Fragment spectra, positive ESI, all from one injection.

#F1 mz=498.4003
57.0704=0.26 [C4H9+]
59.0492=0.04 [C3H7O+]
71.0858=0.25 [C5H11+]
85.1014=0.11 [C6H13+]
89.0597=1.00 [C4H9O2+]
117.0914=0.06 [C6H13O2+]
133.0860=0.59 [C6H13O3+]
177.1120=0.23 [C8H17O4+]
321.3652=0.06
327.2021=0.10 [C14H31O8+]
481.3755=0.07 [C25H53O8+ (loss of NH3)]
Annotation: Ion C25H56NO8+, likely [M+NH4]+ of C25H52O8; structure open. (p = 0.99). It comes off at 157 s.
Possible structures for C25H52O8 [M+NH4]+ (probability): CCCCCCCCCCCOCCOCCOCCOCCOCCOCCOCCO 0.30; none of these 0.70

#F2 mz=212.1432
82.9449=0.10
83.0217=0.12
84.9597=0.03
88.0759=0.10
88.9525=0.24
89.0597=0.09
91.0542=1.00 [C7H7+]
93.0699=0.03
107.0856=0.04
119.0856=0.03
120.0811=0.04 [C8H10N+ (loss of C7H8)]
123.1171=0.03
145.0431=0.10
147.1169=0.03
147.9897=0.09
151.1118=0.14
181.1010=0.10 [C14H13+ (loss of CH5N)]
212.1436=0.47 [C15H18N+ precursor]
Annotation: Ion formula C15H18N+; adduct and structure open. Likely class: Benzene and substituted derivatives. (p = 0.96). It comes off at 123 s.

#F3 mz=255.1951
57.0704=0.13 [C4H9+]
69.0702=0.40 [C5H9+]
81.0700=0.15 [C6H9+]
83.0857=0.14 [C6H11+]
85.0648=0.08 [C5H9O+]
87.0440=0.09
89.0597=0.13
93.0698=0.11 [C7H9+]
95.0856=0.62 [C7H11+]
97.0647=0.14 [C6H9O+]
99.0804=0.11 [C6H11O+]
105.0694=0.10 [C8H9+]
107.0852=0.29 [C8H11+]
109.1011=0.68 [C8H13+]
111.0806=0.11 [C7H11O+]
113.0596=0.26 [C6H9O2+]
119.0856=0.09 [C9H11+]
121.1013=0.80 [C9H13+]
123.0804=0.29 [C8H11O+]
123.1163=0.11 [C9H15+]
133.0861=0.10
135.1165=0.36 [C10H15+]
137.0958=0.80 [C9H13O+]
139.1115=0.10 [C9H15O+]
151.1110=0.16 [C10H15O+]
159.1163=0.46 [C12H15+ (loss of C3H12O3)]
161.1325=0.31 [C12H17+ (loss of C3H10O3)]
163.1480=0.13
177.1272=0.40 [C12H17O+ (loss of C3H10O2)]
177.1635=0.16 [C13H21+ (loss of C2H6O3)]
179.1430=0.16 [C12H19O+ (loss of C3H8O2)]
191.1793=0.49 [C14H23+ (loss of CH2O2 + H2O)]
197.1169=0.16
201.1631=0.11 [C15H21+ (loss of 3 H2O)]
219.1753=0.52 [C15H23O+ (loss of 2 H2O)]
237.1851=1.00 [C15H25O2+ (loss of H2O)]
Annotation: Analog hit: 1-methyl-4-(6-methylhept-5-en-2-yl)-2,3-dioxabicyclo[2.2.2]oct-5-ene | CC(C)=CCCC(C)C12C=CC(C)(CC1)OO2 | [M+H]+ | delta +18.0106 | +H2O. Ion formula C15H27O3+. The scaffold is a hypothesis. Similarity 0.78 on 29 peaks. It comes off at 143 s.

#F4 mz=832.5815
86.0965=0.17 [C5H12N+]
124.9996=0.05 [C2H6O4P+]
146.9820=0.10
184.0733=1.00 [C5H15NO4P+]
Annotation: Lipid PC 40:7 (C48H82NO8P, [M+H]+); chains and positions are not fixed. (p = 0.91). It comes off at 139 s.

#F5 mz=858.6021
86.0965=0.20 [C5H12N+]
124.9997=0.04 [C2H6O4P+]
146.9816=0.12
184.0733=1.00 [C5H15NO4P+]
Annotation: Ion C50H85NO8P+, likely [M+H]+ of C50H84NO8P; structure open. Likely class: Glycerophospholipids. (p = 0.98). It comes off at 149 s.
